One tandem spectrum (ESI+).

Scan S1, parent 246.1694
246.1692|100.0[C12H24NO4+ precursor] 186.1487|77.4[C10H20NO2+ (C2H4O2 lost)] 129.1022|19.3 130.1058|18.1 84.0806|16.9[C5H10N+ (C7H14O4 lost)] 147.1127|10.1
148.1161|9.9 85.0840|8.5 130.0859|7.6[C6H12NO2+ (C6H12O2 lost)] 101.0596|6.4[C5H9O2+ (C7H15NO2 lost)] 183.1579|6.2 131.0899|5.8
200.1637|5.4[C11H22NO2+ (CH2O2 lost)] 228.1781|5.1 86.0963|4.7[C5H12N+ (C7H12O4 lost)] 168.1384|4.7[C10H18NO+ (C2H6O3 lost)] 146.1176|4.2[C7H16NO2+ (C5H8O2 lost)] 238.0397|3.2
182.1536|3.2[C11H20NO+ (CH2O2 + H2O lost)] 226.1619|2.9 60.9051|2.5 176.1888|2.5
Annotation: Ion formula C12H24NO4+; adduct and structure open. Likely class: Carboxylic acids and derivatives. Elutes at 8.8 min.

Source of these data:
Sample origin: Homo sapiens
Preparation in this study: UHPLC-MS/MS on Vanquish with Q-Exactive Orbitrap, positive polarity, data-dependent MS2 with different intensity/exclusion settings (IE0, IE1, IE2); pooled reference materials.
Sample metadata: extract: lyophilized; material: stool; method: LC-MS/MS positive, data-dependent MS2 setting IE2; treatment: vegan diet
Title: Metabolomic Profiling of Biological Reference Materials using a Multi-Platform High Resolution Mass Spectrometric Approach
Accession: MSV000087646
